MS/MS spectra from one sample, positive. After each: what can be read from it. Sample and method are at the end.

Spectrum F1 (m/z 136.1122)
121.0889	100
136.1126	55	C9H14N+ precursor
120.0819	25	C8H10N+ loss of CH4
106.0680	24
134.0979	12
122.0918	11
124.9796	6
107.0738	5
-> Composition C9H14N+; not identified further. Estimated probability 1.00. Retention time: 2520 s.

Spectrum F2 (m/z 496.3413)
184.0721	100	C5H15NO4P+
496.3381	60	C24H51NO7P+ precursor
104.1089	42	C5H14NO+
437.2008	27
124.9991	18	C2H6O4P+
185.0725	16
438.1972	14
186.0727	11
105.1144	9
198.0373	9
-> Composition C24H51NO7P+; not identified further. Estimated probability 1.00. Retention time: 2481 s.

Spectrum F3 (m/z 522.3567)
184.0747	100
522.3549	45	C26H53NO7P+ precursor
104.1072	22	C5H14NO+
185.0756	11
124.9998	11	C2H6O4P+
463.2230	7
166.0639	7
136.9337	7
520.8101	6
339.2947	5
-> Composition C26H53NO7P+; not identified further. Estimated probability 0.99. Retention time: 2550 s.

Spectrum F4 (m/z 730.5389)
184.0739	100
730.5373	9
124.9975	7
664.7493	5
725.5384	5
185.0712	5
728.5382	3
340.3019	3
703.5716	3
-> Likely formula C40H76NO8P ([M+H]+, ion C40H77NO8P+). Likely class: Glycerophospholipids. Estimated probability 0.94. Retention time: 2638 s.

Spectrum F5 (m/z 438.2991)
266.2854	100	C18H36N+
438.2986	88	C21H45NO6P+ precursor
284.2955	39	C18H38NO+
267.2863	21
420.2860	13	C21H43NO5P+ loss of H2O
155.0105	8	C3H8O5P+
285.2986	8
98.9832	7	H4O4P+
268.2962	6
421.2931	6
-> Likely formula C21H44NO6P ([M+H]+, ion C21H45NO6P+). Estimated probability 0.94. Retention time: 2556 s.

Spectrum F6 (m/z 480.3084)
339.2899	100	C21H39O3+
340.2937	36
97.1023	11	C7H13+
121.1016	8	C9H13+
136.1159	7
341.2923	7
91.0507	7
111.1163	6	C8H15+
300.8414	6
382.8297	6
-> Composition C23H47NO7P+; not identified further. Estimated probability 0.99. Retention time: 2502 s.

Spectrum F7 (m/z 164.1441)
164.1424	100	C11H18N+ precursor
149.1212	95
134.0963	72	C9H12N+ loss of C2H6
135.1033	39
148.1120	28	C10H14N+ loss of CH4
150.1230	15
120.0797	12	C8H10N+ loss of C3H8
162.1256	11
121.0867	11
136.1046	8
-> Likely formula C11H17N ([M+H]+, ion C11H18N+). Estimated probability 0.96. Retention time: 2628 s.

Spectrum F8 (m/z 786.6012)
184.0735	100	C5H15NO4P+
786.6016	25	C44H85NO8P+ precursor
784.5904	17
185.0774	8
125.0001	5	C2H6O4P+
662.2474	3
605.5374	3
752.4301	3
783.5621	3
-> Composition C44H85NO8P+; not identified further. Estimated probability 1.00. Retention time: 2541 s.

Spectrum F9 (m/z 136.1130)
121.0894	100
136.1116	47	C9H14N+ precursor
120.0805	19	C8H10N+ loss of CH4
106.0623	9
122.0899	7
133.9751	7
92.0496	7	C6H6N+ loss of C3H8
134.0932	6
107.0674	4
118.0653	4
-> Composition C9H14N+; not identified further. Estimated probability 0.92. Retention time: 2614 s.

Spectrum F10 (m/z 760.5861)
184.0734	100	C5H15NO4P+
185.0783	14
760.5808	13
125.0032	13
758.5782	11
623.5112	6
757.5424	5
166.0633	5
756.5480	5
290.0128	4
-> Likely formula C42H82NO8P ([M+H]+, ion C42H83NO8P+). Estimated probability 0.94. Retention time: 2600 s.

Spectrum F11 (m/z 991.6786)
496.3398	100
991.6682	77	C48H101N2O14P2+ precursor
497.3427	29
104.1076	26	C5H14NO+
184.0718	22	C5H15NO4P+
478.3269	15
498.3414	6
258.1079	6	C8H21NO6P+
459.2491	5
510.3601	5
-> Composition C48H101N2O14P2+; not identified further. Estimated probability 0.98. Retention time: 2489 s.

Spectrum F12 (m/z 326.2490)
326.2474	100	C22H32NO+ precursor
172.0768	21	C11H10NO+
324.2317	18
159.0672	15
173.0826	7
186.0903	6	C12H12NO+
198.0916	5	C13H12NO+
184.0738	5	C12H10NO+
172.1063	3
185.0827	3
-> Likely formula C22H31NO ([M+H]+, ion C22H32NO+). Likely class: Quinolines and derivatives. Estimated probability 0.92. Retention time: 2631 s.
Candidates for C22H31NO [M+H]+, with the chance of each: 0.30 2-[(E)-tridec-4-enyl]-1H-quinolin-4-one, CCCCCCCCC=CCCCc1cc(=O)c2ccccc2[nH]1 | 0.70 other

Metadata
Species: Homo sapiens
Mass spectrometer: maXis
Study design: Metabolomics of human cystic fibrosis lung tissue samples analysed by mass spectrometry.
Sample metadata: material: lung tissue; method: maXis instrument; clinical group: cystic fibrosis
Title: CysticFibrosis LungTissue
